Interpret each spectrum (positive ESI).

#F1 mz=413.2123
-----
413.212	93 = C16H33N2O10+ precursor
396.190	151
395.202	181 = C16H31N2O9+ (loss of H2O)
378.175	317 = C16H28NO9+ (loss of H2O + NH3)
377.192	183 = C16H29N2O8+ (loss of 2 H2O)
360.167	248 = C16H26NO8+ (loss of 2 H2O + NH3)
234.960	65
234.134	210 = C10H20NO5+
218.983	83
216.124	396 = C10H18NO4+
215.139	330 = C10H19N2O3+
199.118	91
198.113	999 = C10H16NO3+
182.962	61
167.119	79 = C9H15N2O+
150.092	68 = C9H12NO+
131.118	63 = C6H15N2O+
114.091	236 = C6H12NO+
-----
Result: Ion C16H33N2O10+, likely [M+H]+ of C16H32N2O10; structure open. Estimated probability 0.91. Observed at 0.4 min.

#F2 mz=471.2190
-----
471.219	51 = C18H35N2O12+ precursor
453.207	67 = C18H33N2O11+ (loss of H2O)
435.197	175 = C18H31N2O10+ (loss of 2 H2O)
288.922	54
274.148	65
273.145	327 = C12H21N2O5+
255.135	112 = C12H19N2O4+
226.127	152
225.124	999 = C11H17N2O3+
220.934	162
191.077	50
180.101	62
130.087	163 = C6H12NO2+
128.071	508 = C6H10NO2+
110.061	49
90.976	87
84.081	108 = C5H10N+
81.034	48 = C5H5O+
-----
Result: Ion formula C18H35N2O12+; adduct and structure open. Estimated probability 0.98. Observed at 0.5 min.

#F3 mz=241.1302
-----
241.130	190 = C10H17N4O3+ precursor
224.105	41
180.114	71
171.098	51
170.093	725 = C7H12N3O2+ (piece *NC(Cc1cncn1C)C(=O)O)
168.114	102 = C8H14N3O+ (loss of C2H3NO2)
153.066	423 = C7H9N2O2+ (piece *C(Cc1cncn1C)C(=O)O)
150.103	95 = C8H12N3+ (loss of C2H5NO3)
135.056	91 = C7H7N2O+
126.103	432 = C6H12N3+
124.088	60 = C6H10N3+
111.056	42 = C5H7N2O+
110.079	88
109.076	999 = C6H9N2+
97.076	139 = C5H9N2+ (piece *Cc1cncn1C)
96.069	379
95.061	97 = C5H7N2+ (piece *Cc1cncn1C)
84.960	60
-----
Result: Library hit: Anserine; C10H16N4O3; [M+H]+; Cn1cncc1CC(NC(=O)CCN)C(=O)O. Observed at 0.5 min.

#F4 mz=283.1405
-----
283.141	306 = C12H19N4O4+ precursor
241.129	220 = C10H17N4O3+ (loss of C2H2O)
224.104	142 = C10H14N3O3+ (loss of C2H5NO)
197.140	149 = C9H17N4O+ (loss of C3H2O3)
180.115	188
170.093	908 = C7H12N3O2+
162.104	100
153.065	443 = C7H9N2O2+
152.057	815
135.055	92 = C7H7N2O+
135.031	116 = C5H3N4O+
126.103	600 = C6H12N3+
124.087	148 = C6H10N3+
114.055	134 = C5H8NO2+
109.076	999 = C6H9N2+
97.075	114 = C5H9N2+
96.068	287
95.060	124 = C5H7N2+
-----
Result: Ion C12H19N4O4+, likely [M+H]+ of C12H18N4O4; structure open. Likely class: Peptidomimetics. Estimated probability 0.97. Observed at 0.6 min.
Chance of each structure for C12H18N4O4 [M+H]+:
CC(=O)NCCC(=O)NC(Cc1cncn1C)C(=O)O (in silico), p=23%
other, p=77%

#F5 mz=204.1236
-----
158.123	74
145.052	36
144.102	114 = C7H14NO2+ (loss of C2H4O2)
144.065	32
140.107	67 = C8H14NO+ (loss of CH2O2 + H2O)
129.079	39
112.112	70 = C7H14N+ (loss of C2H4O4)
101.060	40
86.032	37
85.029	999 = C4H5O2+
84.080	176 = C5H10N+
-----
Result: Ion formula C9H18NO4+; adduct and structure open. Estimated probability 1.00. Observed at 0.8 min.

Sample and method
Organism or sample type: Kyphosus
Acquired on: maXis
Preparation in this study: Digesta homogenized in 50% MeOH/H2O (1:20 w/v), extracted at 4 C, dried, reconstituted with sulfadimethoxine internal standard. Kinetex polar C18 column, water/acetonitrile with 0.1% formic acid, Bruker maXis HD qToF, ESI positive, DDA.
Sample: gut section: midgut 4; extract: 50% MeOH/H2O; material: gut digesta; method: polar C18, ESI positive, DDA, maXis HD
Dataset: Fishgut Samples from Kona June 2019
Repository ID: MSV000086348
